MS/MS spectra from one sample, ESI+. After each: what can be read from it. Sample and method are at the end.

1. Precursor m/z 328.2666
95.0855 100 C7H11+
263.2370 91 C18H31O+ (loss of CH7NS)
81.0700 88 C6H9+
245.2265 85 C18H29+ (loss of CH9NOS)
109.1012 70 C8H13+
280.2635 59 C18H34NO+ (loss of CH4S)
83.0856 49 C6H11+
133.1012 41 C10H13+
123.1168 38 C9H15+
97.1012 37 C7H13+
121.1012 32 C9H13+
147.1169 31 C11H15+
161.1325 30 C12H17+
119.0855 27 C9H11+
135.1168 25 C10H15+
107.0855 23 C8H11+
93.0699 22 C7H9+
149.1325 21 C11H17+
Call: Formula only (level 4): C19H37NOS, [M+H]+. Eluted at 663 s.

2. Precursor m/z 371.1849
371.1847 100 C22H27O5+ precursor
353.1746 16 C22H25O4+ (loss of H2O)
325.1804 9 C21H25O3+ (loss of CH2O2)
107.0854 6 C8H11+
145.1015 6 C11H13+
119.0857 6 C9H11+
159.1169 6 C12H15+
105.0701 5 C8H9+
330.1751 5
309.1850 5 C21H25O2+ (loss of CH2O3)
307.1691 5 C21H23O2+ (loss of CH2O2 + H2O)
81.0700 5 C6H9+
109.0651 5 C7H9O+
237.1280 5 C17H17O+
133.1013 5 C10H13+
353.2117 5
265.1602 5
95.0859 4 C7H11+
Call: Composition C22H27O5+; not identified further. (p = 0.93). Eluted at 494 s.

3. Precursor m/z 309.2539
210.1491 100 C12H20NO2+ (loss of C6H13N)
309.2539 50 C18H33N2O2+ precursor
128.0708 32 C6H10NO2+
182.1543 17 C11H20NO+
111.0442 10 C6H7O2+
209.1653 8 C12H21N2O+
100.0759 8 C5H10NO+
291.1596 7
263.1632 6
245.1540 6
83.0857 5 C6H11+
231.1383 5
133.1007 4 C10H13+
145.1012 4 C11H13+
121.1014 4 C9H13+
119.0857 4
155.1063 4
175.1123 4
Call: C18H33N2O2+; most likely C18H32N2O2 as [M+H]+. No structure assigned. (p = 0.95). Eluted at 474 s.
Structure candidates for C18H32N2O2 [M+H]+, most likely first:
- N,N'-dicyclohexylhexanediamide, O=C(CCCCC(=O)NC1CCCCC1)NC1CCCCC1, p=0.48
- N,N'-bis[(E)-hex-1-enyl]hexanediamide, CCCCC=CNC(=O)CCCCC(=O)NC=CCCCC, p=0.03
- none of these, p=0.49

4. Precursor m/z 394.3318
394.3319 100 C24H44NO3+ precursor
174.1490 37 C9H20NO2+
98.0965 19 C6H12N+
376.3214 18 C24H42NO2+ (loss of H2O)
156.1385 18 C9H18NO+
116.1071 7 C6H14NO+
112.1122 3 C7H14N+
88.0758 3 C4H10NO+
81.0701 2 C6H9+
353.1736 2
377.2353 2
138.1280 2 C9H16N+
114.0913 2 C6H12NO+
100.1120 2 C6H14N+
257.1532 2
331.2267 1
96.0808 1 C6H10N+
261.2212 1
Call: C24H44NO3+; most likely C24H43NO3 as [M+H]+. No structure assigned. (p = 0.90). Eluted at 589 s.

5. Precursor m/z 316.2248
316.2266 100 C18H31NNaO2+ precursor
267.1956 15
249.1855 11 C16H25O2+ (loss of C2H6NNa)
188.1157 10
298.1875 10
298.3105 10
187.1121 10
230.1992 9
81.0701 7 C6H9+
95.0858 5 C7H11+
109.1013 5 C8H13+
95.0492 4 C6H7O+
268.3004 4
123.1172 3 C9H15+
270.1955 3 C17H27NaO+•
83.0858 3 C6H11+
133.1013 3 C10H13+
121.1014 3 C9H13+
Call: Composition C18H31NNaO2+; not identified further. Another ion of the same compound would help confirm this. (p = 0.97). Eluted at 609 s.

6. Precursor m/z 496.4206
89.0598 100
133.0860 71
283.1752 59 C12H27O7+
177.1123 23
195.1225 5 C8H19O5+
239.1484 4
Call: C26H58NO7+; most likely C26H54O7 as [M+NH4]+. No structure assigned. Class: Organooxygen compounds. (p = 0.92). Eluted at 677 s.
Structure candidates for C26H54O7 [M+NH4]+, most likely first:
- 3,6,9,12,15,18-Hexaoxadotriacontan-1-ol, CCCCCCCCCCCCCCOCCOCCOCCOCCOCCOCCO, p=0.30
- CCCCCCCCCCCCC(C)OCCOCCOCCOCCOCCOCCO (in silico), p=0.07
- none of these, p=0.63

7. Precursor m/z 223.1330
223.1366 100
109.0649 73 C7H9O+
205.1220 42 C13H17O2+ (loss of H2O)
163.1118 36 C11H15O+ (loss of C2H4O2)
135.1168 36 C10H15+ (loss of C3H4O3)
177.1272 32 C12H17O+ (loss of CH2O2)
97.0648 27 C6H9O+
159.1169 24 C12H15+ (loss of CH2O2 + H2O)
145.1012 16 C11H13+ (loss of C2H6O3)
187.1118 15 C13H15O+ (loss of 2 H2O)
121.1012 13 C9H13+
95.0492 11 C6H7O+
81.0700 9 C6H9+
119.0855 8 C9H11+
133.1012 7 C10H13+ (loss of C3H6O3)
107.0856 7 C8H11+
115.0754 7
177.0912 6
Call: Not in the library, but it fragments like Rupestonic acid (C=C(C(=O)O)C1CCC(C)C2CC(=O)C(C)=C2C1) offset by -26.0157 = -C2H2. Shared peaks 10, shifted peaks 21. That gives C13H18O3 ([M+H]+). The scaffold is a hypothesis. Eluted at 263 s.

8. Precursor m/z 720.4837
720.4841 100 C44H66NO7+ precursor
164.1437 39 C11H18N+
702.4719 18 C44H64NO6+ (loss of H2O)
107.0855 6 C8H11+
372.2916 5
684.4645 4 C44H62NO5+ (loss of 2 H2O)
204.1750 3 C14H22N+
206.1916 3
119.0857 3 C9H11+
109.0645 3 C7H9O+
93.0698 3 C7H9+
501.0512 3
239.1481 2 C10H23O6+
354.2799 2 C24H36NO+
91.1283 2
121.1012 2 C9H13+
Call: C44H66NO7+; most likely C44H65NO7 as [M+H]+. No structure assigned. (p = 0.96). Eluted at 503 s.
Structure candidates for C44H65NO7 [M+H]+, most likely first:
- C=C1CCCC2=NCC(C)C(C)CC23CCC(C2(C)C=C(C)C(=O)O2)=C(C)C3C=C(C)C(O)CC2OC3(CCC4(OC(CCC4(C)O)C1)O3)CC2C, p=0.48
- none of these, p=0.52

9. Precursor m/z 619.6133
310.3109 100 C20H40NO+
293.2847 36 C20H37O+
275.2740 27 C20H35+
97.1009 25 C7H13+
95.0857 21 C7H11+
83.0858 20 C6H11+
135.1170 18 C10H15+
81.0702 16 C6H9+
121.1013 16 C9H13+
149.1328 13 C11H17+
109.1011 11 C8H13+
100.0759 9 C5H10NO+
97.0652 8 C6H9O+
111.1169 8 C8H15+
499.3595 8
93.0702 7 C7H9+
114.0914 6 C6H12NO+
156.1385 6 C9H18NO+
Call: Composition C40H79N2O2+; not identified further. (p = 0.93). Eluted at 706 s.

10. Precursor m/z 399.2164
399.2162 100 C24H31O5+ precursor
381.2063 21 C24H29O4+ (loss of H2O)
119.0856 17 C9H11+
121.1013 15 C9H13+
95.0857 15 C7H11+
109.1012 15 C8H13+
93.0701 13 C7H9+
135.0808 12 C9H11O+
133.1015 12 C10H13+
187.1121 11 C13H15O+
147.1171 11 C11H15+
335.2021 11 C23H27O2+ (loss of CH2O2 + H2O)
171.1169 10 C13H15+
175.1124 10 C12H15O+
157.1015 10 C12H13+
81.0700 9 C6H9+
201.1272 9 C14H17O+
147.0650 8 C6H11O4+
Call: Composition C24H31O5+; not identified further. (p = 0.99). Eluted at 579 s.

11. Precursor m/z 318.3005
318.3006 100 C18H40NO3+ precursor
270.2793 39 C17H36NO+ (loss of CH4O2)
88.0758 10 C4H10NO+
122.0811 7 C4H12NO3+
283.1696 6
301.1797 5
118.0861 4 C5H12NO2+
300.2897 2 C18H38NO2+ (loss of H2O)
119.0855 2 C9H11+
255.1747 2
199.1118 1
300.1660 1
272.1729 1
173.1324 1
300.2026 1
86.0601 1
171.1172 1
121.1011 1
Call: Composition C18H40NO3+; not identified further. (p = 0.95). Eluted at 585 s.

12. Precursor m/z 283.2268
265.2166 100 C17H29O2+ (loss of H2O)
125.0598 80 C7H9O2+
95.0856 45 C7H11+
81.0701 36 C6H9+
121.1012 36 C9H13+
135.1169 27 C10H15+
109.1014 25 C8H13+
97.0650 25 C6H9O+
242.2847 21
107.0855 21 C8H11+
83.0856 19 C6H11+
247.2071 18
147.1168 16 C11H15+
229.1939 15
223.1480 15
123.1169 14 C9H15+
133.1015 14 C10H13+
79.0545 14 C6H7+
Call: Composition C17H31O3+; not identified further. (p = 0.99). Eluted at 620 s.

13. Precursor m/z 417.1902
417.1910 100 C23H29O7+ precursor
399.1808 20 C23H27O6+ (loss of H2O)
353.1753 12 C22H25O4+ (loss of CH2O2 + H2O)
371.1858 11 C22H27O5+ (loss of CH2O2)
119.0858 11 C9H11+
145.1012 9 C11H13+
381.1687 9 C23H25O5+ (loss of 2 H2O)
121.1014 8 C9H13+
173.0969 8 C12H13O+
107.0857 7 C8H11+
237.1284 7 C17H17O+
161.0962 7 C11H13O+
133.1015 7 C10H13+
209.1330 7 C16H17+
355.1887 7
135.0806 7 C9H11O+
325.1809 7 C21H25O3+ (loss of C2H4O4)
381.2080 7
Call: C23H29O7+; most likely C23H28O7 as [M+H]+. No structure assigned. (p = 0.71). Eluted at 416 s.

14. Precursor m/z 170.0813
128.0707 100 C6H10NO2+ (loss of C2H2O)
111.0441 77 C6H7O2+ (loss of C2H5NO)
83.0493 47 C5H7O+ (loss of C3H5NO2)
84.0446 30
110.0602 29 C6H8NO+ (loss of C2H4O2)
152.0706 24 C8H10NO2+ (loss of H2O)
82.0653 18 C5H8N+ (loss of C3H4O3)
170.0809 15 C8H12NO3+ precursor
146.9934 12
86.0603 11
98.0602 10 C5H8NO+ (loss of C3H4O2)
126.0551 8
124.0758 7
100.0754 5 C5H10NO+ (loss of C3H2O2)
129.0660 4
129.0204 4
116.9663 3
138.0550 3
Call: Level 3: related to the [M+H]+ ion of 2-Acetamidophenol, CC(=O)Nc1ccccc1O, with +H2O (+18.0106 Da). 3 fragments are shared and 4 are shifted. That gives C8H12NO3+. The scaffold is a hypothesis. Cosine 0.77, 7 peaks. Eluted at 50 s.

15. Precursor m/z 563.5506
282.2795 100 C18H36NO+
247.2423 31 C18H31+
97.1012 25 C7H13+
265.2530 22 C18H33O+
83.0857 19 C6H11+
95.0856 18 C7H11+
81.0702 14 C6H9+
111.1170 12 C8H15+
121.1012 12 C9H13+
109.1012 11 C8H13+
135.1170 11 C10H15+
149.1327 10 C11H17+
114.0917 9 C6H12NO+
100.0758 8 C5H10NO+
107.0859 8 C8H11+
93.0702 7 C7H9+
139.1119 7 C9H15O+
97.0649 7 C6H9O+
Call: Composition C36H71N2O2+; not identified further. Class: Fatty Acyls. (p = 1.00). Eluted at 676 s.

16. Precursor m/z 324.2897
307.2631 100 C20H35O2+ (loss of NH3)
95.0856 91 C7H11+
81.0701 81 C6H9+
109.1012 64 C8H13+
123.1168 36 C9H15+
324.2903 28 C20H38NO2+ precursor
127.1119 20 C8H15O+
83.0857 18 C6H11+
283.2254 16
121.1012 15 C9H13+
147.1168 15 C11H15+
135.1169 15 C10H15+
97.1012 14 C7H13+
289.2529 13 C20H33O+ (loss of H2O + NH3)
137.1325 13 C10H17+
89.0597 12
107.0854 11 C8H11+
93.0699 10 C7H9+
Call: Composition C20H38NO2+; not identified further. (p = 1.00). Eluted at 639 s.

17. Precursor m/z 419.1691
419.1694 100 C22H27O8+ precursor
401.1587 24 C22H25O7+ (loss of H2O)
355.1550 15 C21H23O5+ (loss of CH2O2 + H2O)
383.1470 10
373.1645 9 C21H25O6+ (loss of CH2O2)
337.1433 9 C21H21O4+ (loss of CH6O4)
267.1381 9 C18H19O2+
327.1595 8 C20H23O4+ (loss of C2H4O4)
157.1012 8 C12H13+
295.1333 7 C19H19O3+
309.1490 7 C20H21O3+
281.1540 7 C19H21O2+
357.1695 6 C21H25O5+ (loss of CH2O3)
341.1401 6
313.1442 6 C19H21O4+
95.0494 6 C6H7O+
355.1922 6
401.2006 6
Call: Composition C22H27O8+; not identified further. (p = 0.93). Eluted at 333 s.

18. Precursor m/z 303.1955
303.1958 100 C19H27O3+ precursor
285.1850 35 C19H25O2+ (loss of H2O)
133.1010 20 C10H13+
173.1326 19 C13H17+
257.1905 16 C18H25O+ (loss of CH2O2)
145.1010 16 C11H13+
285.1493 15
95.0859 15 C7H11+
121.1013 15 C9H13+
119.0854 15 C9H11+
107.0854 14 C8H11+
151.0757 14 C9H11O2+
183.1167 12 C14H15+
157.1015 12 C12H13+
123.0807 12 C8H11O+
161.0964 12 C11H13O+
187.1121 12 C13H15O+
173.0961 12 C12H13O+
Call: Level 3: related to the [M+H]+ ion of parthenolide, C=C1C(=O)OC2C1CCC(C)=CCCC1(C)OC21, with +C4H6 (+54.0470 Da). (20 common, 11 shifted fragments) That gives C19H26O3 ([M+H]+). The formula is firmer than the structure. Eluted at 595 s.

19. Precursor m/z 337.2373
153.1275 100 C10H17O+
99.0805 85 C6H11O+
95.0856 65 C7H11+
107.0856 62 C8H11+
135.1169 53 C10H15+
109.1013 42 C8H13+
81.0701 36 C6H9+
123.0805 35 C8H11O+
93.0700 33 C7H9+
197.1536 30 C12H21O2+
121.1011 27 C9H13+
119.0855 23 C9H11+
85.0651 23 C5H9O+
301.2154 21 C20H29O2+ (loss of 2 H2O)
319.2260 21 C20H31O3+ (loss of H2O)
161.1327 20 C12H17+
135.0805 19 C9H11O+
97.0648 19 C6H9O+
Call: Composition C20H33O4+; not identified further. (p = 1.00). Eluted at 593 s.

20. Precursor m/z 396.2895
96.0808 100 C6H10N+
378.2790 74 C26H36NO+ (loss of H2O)
136.0757 73 C8H10NO+
94.0652 38 C6H8N+
93.0699 34 C7H9+
188.1067 30 C12H14NO+
121.1012 30 C9H13+
121.0648 25 C8H9O+
355.1885 21
108.0808 20 C7H10N+
95.0491 17 C6H7O+
269.1909 17 C19H25O+
119.0857 17 C9H11+
81.0699 15 C6H9+
133.1012 14 C10H13+
157.1013 13 C12H13+
95.0856 13 C7H11+
107.0853 13 C8H11+
Call: Composition C26H38NO2+; not identified further. (p = 0.99). Eluted at 586 s.

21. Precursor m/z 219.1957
89.0598 100
107.0703 53 C4H11O3+
173.1325 7
201.1280 6
159.1170 6
145.1013 5
119.0855 4
105.0700 4
159.0809 4
133.1011 3
131.0857 3
201.0908 3
177.0909 3
Call: C12H27O3+; most likely C12H26O3 as [M+H]+. No structure assigned. (p = 0.97). Eluted at 572 s.

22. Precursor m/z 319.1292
255.0768 100 C14H11N2O3+ (loss of C2H8O2)
319.1278 35 C16H19N2O5+ precursor
273.0875 27 C14H13N2O4+ (loss of C2H6O)
287.1031 25 C15H15N2O4+ (loss of CH4O)
301.1159 8
301.1536 4
227.0818 3
Call: Ion formula probably C16H19N2O5+. (p = 0.72). Eluted at 211 s.

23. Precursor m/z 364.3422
89.0598 100
151.0966 75 C6H15O4+
82.0653 39
133.0858 28
100.0759 20
347.3158 20 C20H43O4+ (loss of NH3)
85.1013 15 C6H13+
149.0235 8
83.0493 8 C5H7O+
107.0704 7 C4H11O3+
99.1171 6 C7H15+
83.0859 5 C6H11+
91.8661 5
263.1949 4
150.0267 4
97.0648 4 C6H9O+
227.8186 4
123.0808 4
Call: Composition C20H46NO4+; not identified further. (p = 1.00). Eluted at 684 s.

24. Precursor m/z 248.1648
248.1651 100 C15H22NO2+ precursor
188.1436 11 C13H18N+ (loss of C2H4O2)
134.0966 3 C9H12N+
230.1167 3
146.0960 2 C10H12N+
230.1544 2 C15H20NO+ (loss of H2O)
160.1115 2 C11H14N+ (loss of C4H8O2)
202.1591 2 C14H20N+ (loss of CH2O2)
202.1232 1 C13H16NO+ (loss of C2H6O)
96.0809 1 C6H10N+
230.0451 1
188.1074 1 C12H14NO+ (loss of C3H8O)
202.0871 1
174.0918 1 C11H12NO+ (loss of C4H10O)
230.0824 1
175.1358 1
220.1335 1 C13H18NO2+ (loss of C2H4)
162.0918 1 C10H12NO+ (loss of C5H10O)
Call: Composition C15H22NO2+; not identified further. (p = 0.98). Eluted at 204 s.

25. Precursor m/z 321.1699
321.1697 100 C18H25O5+ precursor
303.1595 90 C18H23O4+ (loss of H2O)
257.1539 65 C17H21O2+ (loss of CH2O2 + H2O)
275.1644 55 C17H23O3+ (loss of CH2O2)
285.1490 40 C18H21O3+ (loss of 2 H2O)
173.1325 33 C13H17+
159.1171 33 C12H15+
261.1486 31 C16H21O3+ (loss of C2H4O2)
145.1016 29 C11H13+
243.1378 29 C16H19O2+ (loss of C2H6O3)
215.1440 27 C15H19O+
119.0857 26 C9H11+
171.1174 25
121.1013 25 C9H13+
173.0969 25 C12H13O+
161.0963 25 C11H13O+
133.1014 25 C10H13+
187.1123 24 C13H15O+
Call: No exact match. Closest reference: Burrodin, C=C1C(=O)OC2CC(C)C3C(O)CC(=O)C3(C)CC12 ([M+H]+ 265.1434), shifted by +56.0262 (+C3H4O). (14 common, 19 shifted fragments) That gives C18H24O5 ([M+H]+). The link is tentative. Eluted at 456 s.

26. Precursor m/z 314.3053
296.2949 100 C19H38NO+ (loss of H2O)
314.3079 33 C19H40NO2+ precursor
100.0758 14 C5H10NO+
86.0603 5 C4H8NO+
255.2323 4 C16H31O2+ (loss of C3H9N)
Call: C19H40NO2+; most likely C19H39NO2 as [M+H]+. No structure assigned. (p = 0.88). Eluted at 608 s.

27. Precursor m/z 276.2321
276.2324 100 C18H30NO+ precursor
259.2060 83 C18H27O+ (loss of NH3)
147.1169 63 C11H15+
135.1169 62 C10H15+
149.1326 61 C11H17+
161.1326 60 C12H17+
93.0699 58 C7H9+
241.1951 55 C18H25+ (loss of H2O + NH3)
121.1012 54 C9H13+
133.1012 47 C10H13+
107.0856 38 C8H11+
175.1481 35 C13H19+
119.0857 32 C9H11+
159.1167 31 C12H15+
95.0854 28 C7H11+
81.0700 27 C6H9+
105.0700 27 C8H9+
173.1326 25 C13H17+
Call: Composition C18H30NO+; not identified further. (p = 0.98). Eluted at 662 s.

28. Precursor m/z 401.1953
401.1958 100 C23H29O6+ precursor
383.1843 13 C23H27O5+ (loss of H2O)
355.1919 9 C22H27O4+ (loss of CH2O2)
383.1453 7
107.0856 7 C8H11+
185.1335 7 C14H17+
157.1015 7 C12H13+
135.0806 7 C9H11O+
337.1807 6 C22H25O3+ (loss of CH2O2 + H2O)
209.1321 6 C16H17+
95.0858 6 C7H11+
121.1013 6 C9H13+
109.0648 6 C7H9O+
169.1013 6 C13H13+
133.1015 6 C10H13+
337.2165 6
145.1012 6 C11H13+
323.1637 6 C21H23O3+ (loss of C2H6O3)
Call: Composition C23H29O6+; not identified further. (p = 0.95). Eluted at 470 s.
Structure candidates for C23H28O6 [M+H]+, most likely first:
- CC12CCC(=O)C=C1CC(C(=O)O)C1C3CCC4(CCC(=O)O4)C3(C)CC3OC312, p=0.40
- CC12CC3OC34C(C3CC5(CC(=O)CCC54C)OC3=O)C1CCC21CCC(=O)O1, p=0.10
- none of these, p=0.50

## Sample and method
Source given for the study: environmental samples
Instrument: Q Exactive
Study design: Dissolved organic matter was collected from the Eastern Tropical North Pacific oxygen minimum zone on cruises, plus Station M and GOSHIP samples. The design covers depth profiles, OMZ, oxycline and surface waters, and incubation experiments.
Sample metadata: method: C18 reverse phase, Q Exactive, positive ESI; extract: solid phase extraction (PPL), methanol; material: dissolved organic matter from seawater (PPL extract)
Data set: Lab ETNP 2017 and 2018
MassIVE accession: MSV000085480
